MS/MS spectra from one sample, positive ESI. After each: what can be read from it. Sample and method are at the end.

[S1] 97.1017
55.0552 (100, C4H7+ (C3H6 lost)), 67.0548 (5, C5H7+ (C2H6 lost)), 69.0344 (66), 69.0707 (41, C5H9+ (C2H4 lost)), 70.0659 (7), 79.0550 (31), 80.0101 (6)
Annotation: Ion formula C7H13+; adduct and structure open. Retention time: 1013 s.

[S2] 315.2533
57.0707 (30, C4H9+), 67.0551 (28, C5H7+), 81.0706 (54, C6H9+), 83.0862 (29, C6H11+), 85.1019 (44, C6H13+), 95.0860 (71, C7H11+), 97.0657 (14, C6H9O+), 109.1015 (61, C8H13+), 113.0967 (47, C7H13O+), 121.1017 (31, C9H13+), 123.0810 (13, C8H11O+), 123.1171 (32, C9H15+), 127.1118 (34, C8H15O+), 133.1016 (16, C10H13+), 135.1173 (27, C10H15+), 149.1326 (16, C11H17+), 223.0638 (41), 225.0442 (52), 261.2216 (37, C18H29O+ (3 H2O lost)), 279.2326 (100, C18H31O2+ (2 H2O lost)), 280.2368 (13), 299.0626 (28)
Annotation: Ion formula C18H35O4+; adduct and structure open. Another ion of the same compound would help confirm this. Retention time: 989 s.

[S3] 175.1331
55.0553 (9, C4H7+), 69.0345 (4, C4H5O+), 69.0707 (32, C5H9+), 97.0653 (11, C6H9O+ (C3H10O2 lost)), 97.1018 (100, C7H13+ (C2H6O3 lost)), 111.1173 (33, C8H15+ (CH2O2 + H2O lost)), 121.1017 (11, C9H13+ (3 H2O lost)), 139.1120 (27, C9H15O+ (2 H2O lost)), 157.1230 (6, C9H17O2+ (H2O lost))
Annotation: Ion C9H19O3+, likely [M+H]+ of C9H18O3; structure open. Retention time: 1009 s.
Candidates for C9H18O3 [M+H]+, with the chance of each: 0.06 Nonanoic acid, 3-hydroxy-, (S)-, CCCCCCC(O)CC(=O)O | 0.05 3-hydroxy-4-methyloctanoic acid, CCCCC(C)C(O)CC(=O)O | 0.89 none of these

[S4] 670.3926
86.0971 (83, C5H12N+), 116.0709 (10, C5H10NO2+), 168.1388 (5, C10H18NO+), 186.1494 (41, C10H20NO2+), 196.1336 (100, C11H18NO2+), 214.1443 (51, C11H20NO3+), 244.1181 (23, C11H18NO5+), 344.1710 (11, C16H26NO7+), 357.2043 (5, C17H29N2O6+)
Annotation: Ion formula C33H56N3O11+; adduct and structure open. Class: Peptidomimetics. Retention time: 1001 s.

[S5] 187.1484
67.0550 (20, C5H7+), 69.0706 (6, C5H9+), 81.0707 (17, C6H9+), 91.0547 (8, C7H7+ (C7H12 lost)), 93.0706 (8, C7H9+ (C7H10 lost)), 95.0496 (6), 95.0860 (19, C7H11+ (C7H8 lost)), 105.0705 (8, C8H9+ (C6H10 lost)), 107.0860 (7, C8H11+ (C6H8 lost)), 109.0653 (17), 109.1016 (35, C8H13+ (C6H6 lost)), 117.0704 (7, C9H9+ (C5H10 lost)), 118.9679 (5), 119.9754 (27), 123.0809 (6), 123.1171 (17, C9H15+ (C5H4 lost)), 127.0758 (7), 131.0858 (26, C10H11+ (C4H8 lost)), 145.1015 (21, C11H13+ (C3H6 lost)), 159.1171 (33, C12H15+ (C2H4 lost)), 163.9651 (6), 187.1485 (100, precursor)
Annotation: Ion formula C14H19+; adduct and structure open. Retention time: 1018 s.

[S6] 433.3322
81.0707 (8, C6H9+), 93.0705 (7, C7H9+), 95.0862 (13, C7H11+), 97.1018 (42, C7H13+), 98.9849 (7), 119.0861 (7, C9H11+), 131.0862 (8, C10H11+), 145.1013 (8, C11H13+), 147.1171 (8, C11H15+), 159.1174 (18, C12H15+), 161.1326 (9, C12H17+), 173.1334 (8, C13H17+), 187.1483 (21, C14H19+), 199.1484 (8, C15H19+), 213.1640 (43, C16H21+), 215.1797 (18, C16H23+), 241.1955 (23, C18H25+), 253.1954 (15), 254.2032 (40, C19H26+•), 255.2110 (100, C19H27+), 309.0809 (7), 397.3113 (60, C27H41O2+ (2 H2O lost))
Annotation: Ion formula C27H45O4+; adduct and structure open. Class: Steroids and steroid derivatives. Retention time: 992 s.
Candidates, with the chance of each: 0.31 CC(CCCC(C)C1C(O)CC2C3C(O)CC4CC(O)CCC4(C)C3CCC21C)C(=O)O as [M+H-H2O]+ | 0.05 3beta,4beta-dihydroxycholest-5-en-26-oate, CC(CCCC(C)C1CCC2C3CC=C4C(O)C(O)CCC4(C)C3CCC12C)C(=O)O as [M+H]+ | 0.03 CC(CCCC(C)C1CC(O)C2C3C(O)CC4CC(O)CCC4(C)C3CCC12C)C(=O)O as [M+H-H2O]+ | 0.61 none of these

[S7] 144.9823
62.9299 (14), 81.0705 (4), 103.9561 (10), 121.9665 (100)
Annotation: Not annotated. Retention time: 1040 s.

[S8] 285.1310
57.0707 (30, C4H9+), 67.0551 (26, C5H7+), 69.0707 (31, C5H9+), 71.0499 (10, C4H7O+), 71.0862 (35, C5H11+), 81.0706 (78, C6H9+), 83.0863 (53, C6H11+), 95.0497 (11, C6H7O+), 95.0861 (87, C7H11+), 97.0652 (10, C6H9O+), 97.1017 (43, C7H13+), 109.1016 (87, C8H13+), 111.0808 (10, C7H11O+), 111.1176 (15, C8H15+), 113.0599 (12, C6H9O2+), 121.1017 (15, C9H13+), 123.1169 (34, C9H15+), 129.0162 (100, C3H6NaO4+), 137.1328 (11, C10H17+), 173.0063 (58, C4H6NaO6+), 185.0788 (39, C7H14NaO4+), 229.0688 (10, C8H14NaO6+ (C4H8 lost))
Annotation: Ion C12H22NaO6+, likely [M+Na]+ of C12H22O6; structure open. Retention time: 991 s.

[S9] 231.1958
69.0706 (12, C5H9+), 97.0653 (7, C6H9O+), 97.1017 (50, C7H13+), 111.1173 (35, C8H15+), 121.1017 (6, C9H13+), 139.1119 (78), 157.1225 (100, C9H17O2+ (C4H10O lost)), 175.1336 (6, C9H19O3+ (C4H8 lost))
Annotation: Ion C13H27O3+, likely [M+H]+ of C13H26O3; structure open. Retention time: 1010 s.

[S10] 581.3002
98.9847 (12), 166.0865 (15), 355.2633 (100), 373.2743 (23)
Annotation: Not annotated. Retention time: 1037 s.

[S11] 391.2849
81.0705 (7, C6H9+), 95.0862 (8, C7H11+), 105.0703 (8, C8H9+), 107.0861 (9, C8H11+), 119.0860 (7, C9H11+), 133.1016 (7, C10H13+), 145.1015 (9, C11H13+), 147.1174 (6, C11H15+), 149.0236 (32, C8H5O3+), 159.1171 (14, C12H15+), 161.1327 (6, C12H17+), 199.1490 (9, C15H19+), 213.1642 (14, C16H21+), 227.1796 (8, C17H23+), 241.1956 (8, C18H25+), 245.1539 (9, C16H21O2+), 247.1693 (8), 309.2579 (7, C23H33+ (CH6O4 lost)), 319.2432 (8, C24H31+ (H8O4 lost)), 337.2532 (14, C24H33O+ (3 H2O lost)), 355.2635 (100, C24H35O2+ (2 H2O lost)), 373.2742 (7, C24H37O3+ (H2O lost))
Annotation: Neutral formula C24H40O5 ([M+H-H2O]+); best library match cholic acid, SMILES O=C(O)CCC(C)C1CCC2C3C(O)CC4CC(O)CCC4(C)C3CC(O)C12C. Alternative with the same formula: 1,3,12-Trihydroxycholan-24-oic acid (CC(CCC(=O)O)C1CCC2C3CCC4CC(O)CC(O)C4(C)C3CC(O)C12C). Retention time: 1003 s.

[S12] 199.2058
55.0552 (13, C4H7+), 57.0707 (14, C4H9+), 69.0706 (100, C5H9+), 81.0706 (24, C6H9+), 83.0498 (7), 83.0862 (37, C6H11+), 85.0659 (9, C5H9O+), 95.0496 (8), 95.0862 (10, C7H11+), 97.0650 (10), 97.1019 (24, C7H13+), 107.0859 (8), 111.0444 (9), 111.1170 (68, C8H15+ (C5H12O lost)), 121.1019 (13), 123.0810 (24), 123.1173 (12), 125.0958 (8), 140.0468 (28), 143.0856 (32), 163.1485 (10), 181.1222 (9)
Annotation: Ion C13H27O+, likely [M+H]+ of C13H26O; structure open. Retention time: 1040 s.

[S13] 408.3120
98.9847 (48), 355.2628 (100, C24H35O2+ (2 H2O + NH3 lost)), 373.2744 (11, C24H37O3+ (H2O + NH3 lost))
Annotation: Ion formula C24H42NO4+; adduct and structure open. Class: Steroids and steroid derivatives. Retention time: 1020 s.
Candidates for C24H38O4 [M+NH4]+, with the chance of each: 0.30 Apocholic acid, CC(CCC(=O)O)C1CCC2=C3CCC4CC(O)CCC4(C)C3CC(O)C21C | 0.23 3a,7k-chenodeoxy-cholic-acid, CC(CCC(=O)O)C1CCC2C3C(=O)CC4CC(O)CCC4(C)C3CCC12C | 0.05 3beta,6beta-Dihydroxychol-4-en-24-oic Acid, CC(CCC(=O)O)C1CCC2C3CC(O)C4=CC(O)CCC4(C)C3CCC12C | 0.42 none of these

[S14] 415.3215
81.0707 (11, C6H9+), 95.0861 (9, C7H11+), 97.1017 (28, C7H13+), 105.0703 (8, C8H9+), 107.0859 (13, C8H11+), 109.1018 (9, C8H13+), 119.0860 (11, C9H11+), 121.1016 (9, C9H13+), 143.1069 (12, C8H15O2+), 145.1019 (15, C11H13+), 147.1173 (11, C11H15+), 159.1170 (15, C12H15+), 161.1327 (9, C12H17+), 185.1334 (8, C14H17+), 187.1491 (12, C14H19+), 199.1484 (9, C15H19+), 213.1642 (42, C16H21+), 241.1948 (21, C18H25+), 253.1942 (17), 254.2034 (39, C19H26+•), 255.2112 (100, C19H27+), 397.3106 (93, C27H41O2+ (H2O lost))
Annotation: Ion formula C27H43O3+; adduct and structure open. Class: Steroids and steroid derivatives. Retention time: 992 s.

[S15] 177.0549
59.0500 (22), 93.0710 (5, C7H9+ (C3O3 lost)), 95.0863 (6), 121.1012 (6), 131.0865 (9), 135.1168 (9), 145.0291 (36, C9H5O2+ (CH4O lost)), 149.0237 (100, C8H5O3+ (C2H4 lost)), 149.0601 (7, C9H9O2+ (CO lost)), 159.1169 (10), 177.0551 (42, precursor)
Annotation: Ion formula C10H9O3+; adduct and structure open. Retention time: 1008 s.

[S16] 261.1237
57.0709 (1, C4H9+), 81.0705 (1, C6H9+), 93.0708 (1, C7H9+), 103.9898 (1), 109.1016 (1, C8H13+), 121.1012 (3, C9H13+), 144.8714 (1), 145.1017 (5, C11H13+), 163.1121 (12, C11H15O+ (C3H2N2O2 lost)), 177.0658 (7, C9H9N2O2+ (C5H8O lost)), 181.1221 (3), 219.0766 (16, C11H11N2O3+ (C3H6 lost)), 243.1121 (1), 251.8185 (1), 261.1239 (100, precursor)
Annotation: Tentative composition C14H17N2O3+. Retention time: 996 s.
Candidates for C14H16N2O3 [M+H]+, with the chance of each: 0.09 3-methyl-N-(2-methyl-1,3-dioxoisoindol-5-yl)butanamide, CC(C)CC(=O)Nc1ccc2c(c1)C(=O)N(C)C2=O | 0.05 Cc1c(C(=O)CC(C)C)[n+]([O-])c2ccccc2[n+]1[O-] | 0.86 none of these

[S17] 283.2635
57.0708 (42, C4H9+), 67.0551 (21, C5H7+), 69.0707 (54, C5H9+), 71.0499 (20, C4H7O+), 71.0863 (41, C5H11+), 81.0706 (73, C6H9+), 83.0499 (20, C5H7O+), 83.0862 (47, C6H11+), 85.1020 (26, C6H13+), 89.0603 (84), 93.0706 (25, C7H9+), 95.0861 (100, C7H11+), 97.1016 (43, C7H13+), 101.0604 (19, C5H9O2+), 107.0861 (24, C8H11+), 109.1017 (55, C8H13+), 121.1015 (44, C9H13+), 123.1173 (32, C9H15+), 133.0863 (34), 135.1172 (41, C10H15+), 149.1329 (21, C11H17+), 283.2642 (47, precursor)
Annotation: Ion C18H35O2+, likely [M+H]+ of C18H34O2; structure open. Retention time: 1012 s.

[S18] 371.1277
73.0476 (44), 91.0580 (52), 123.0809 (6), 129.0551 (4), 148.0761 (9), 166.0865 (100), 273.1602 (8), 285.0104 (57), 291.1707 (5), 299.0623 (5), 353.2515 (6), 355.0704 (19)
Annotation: No annotation. Retention time: 998 s.

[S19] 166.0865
106.9051 (12), 107.0856 (6, C8H11+ (CHNO2 lost)), 120.0812 (100, C8H10N+ (CH2O2 lost)), 121.0653 (7, C8H9O+ (CH3NO lost)), 142.9677 (6), 149.0451 (7), 166.0863 (28, precursor)
Annotation: Ion C9H12NO2+, likely [M+H]+ of C9H11NO2; structure open. Retention time: 1029 s.
Candidates for C9H11NO2 [M+H]+, with the chance of each: 0.21 Phenylalanine, NC(Cc1ccccc1)C(=O)O | 0.79 none of these

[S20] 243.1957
55.0552 (10, C4H7+), 57.0708 (21, C4H9+), 67.0551 (24, C5H7+), 69.0708 (16, C5H9+), 71.0864 (15, C5H11+), 81.0706 (63, C6H9+), 83.0862 (29, C6H11+), 95.0861 (100, C7H11+), 97.1017 (34, C7H13+), 107.0861 (12, C8H11+), 109.1017 (78, C8H13+), 119.0856 (10, C9H11+), 123.0812 (6, C8H11O+), 123.1172 (46, C9H15+), 133.1015 (11, C10H13+), 137.0961 (10), 151.0030 (13), 169.0860 (12), 179.1070 (9), 179.1802 (22, C13H23+ (CH2O2 + H2O lost)), 189.1637 (32, C14H21+ (3 H2O lost)), 207.1749 (15, C14H23O+ (2 H2O lost))
Annotation: Level 3: related to the [M+H]+ ion of Nephrosteranic acid, CCCCCCCCCCCC1OC(=O)C(C)C1C(=O)O, with -C3H4O (-56.0262 Da). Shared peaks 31, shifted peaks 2. That gives C14H26O3 ([M+H]+). The scaffold is a hypothesis. Retention time: 987 s.

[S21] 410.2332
229.1591 (22, C16H21O+), 364.2276 (100, C24H30NO2+ (CH2O2 lost)), 392.2224 (21, C25H30NO3+ (H2O lost))
Annotation: Ion C25H32NO4+, likely [M+H]+ of C25H31NO4; structure open. Retention time: 1007 s.

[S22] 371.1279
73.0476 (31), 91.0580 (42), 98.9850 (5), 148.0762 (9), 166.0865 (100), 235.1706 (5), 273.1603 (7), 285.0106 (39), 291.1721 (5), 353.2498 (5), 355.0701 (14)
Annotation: Not annotated. Retention time: 1031 s.

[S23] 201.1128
57.0707 (12), 67.0551 (7, C5H7+), 69.0706 (8, C5H9+), 71.0867 (7), 81.0706 (12, C6H9+), 83.0863 (6, C6H11+), 93.0711 (10, C7H9+), 95.0862 (35, C7H11+), 101.0607 (9), 109.1016 (100, C8H13+ (C2H4O4 lost)), 113.0604 (8), 119.0858 (14, C9H11+ (CH6O4 lost)), 123.0811 (16, C8H11O+ (C2H6O3 lost)), 137.0967 (66, C9H13O+ (CH2O2 + H2O lost)), 155.1073 (15, C9H15O2+ (CH2O2 lost)), 165.0910 (73, C10H13O2+ (2 H2O lost)), 177.9575 (9), 183.1026 (12, C10H15O3+ (H2O lost)), 201.1122 (22, precursor)
Annotation: Level 3: related to the [M+H]+ ion of Azelaic acid, O=C(O)CCCCCCCC(=O)O, with +C (+12.0000 Da). 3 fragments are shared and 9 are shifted. Likely C10H16O4, observed as [M+H]+. The link is tentative. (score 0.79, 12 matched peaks). Retention time: 1025 s.

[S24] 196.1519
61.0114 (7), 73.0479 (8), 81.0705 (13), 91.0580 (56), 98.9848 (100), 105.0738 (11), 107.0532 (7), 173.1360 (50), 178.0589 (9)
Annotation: Not annotated. Retention time: 1019 s.

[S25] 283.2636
55.0552 (19, C4H7+), 57.0708 (37, C4H9+), 67.0551 (36, C5H7+), 69.0706 (61, C5H9+), 71.0499 (19, C4H7O+), 71.0864 (37, C5H11+), 81.0706 (63, C6H9+), 83.0862 (48, C6H11+), 85.1018 (38, C6H13+), 89.0605 (86), 93.0706 (25, C7H9+), 95.0861 (100, C7H11+), 97.0653 (25, C6H9O+), 97.1016 (40, C7H13+), 107.0864 (21, C8H11+), 109.1016 (59, C8H13+), 121.1014 (27, C9H13+), 123.1170 (25, C9H15+), 133.0864 (21), 135.1170 (39, C10H15+), 149.1326 (23, C11H17+), 283.2642 (66, precursor)
Annotation: Ion C18H35O2+, likely [M+H]+ of C18H34O2; structure open. Retention time: 1045 s.

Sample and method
Organism or sample type: Mus musculus
Acquired on: Q-Exactive
Study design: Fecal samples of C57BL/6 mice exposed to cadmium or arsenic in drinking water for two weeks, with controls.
Method: nanoLC Q-Exactive positive DDA
Strain: C57BL/6
Medium: drinking water
Material: feces
Time: 2 weeks exposure
Title: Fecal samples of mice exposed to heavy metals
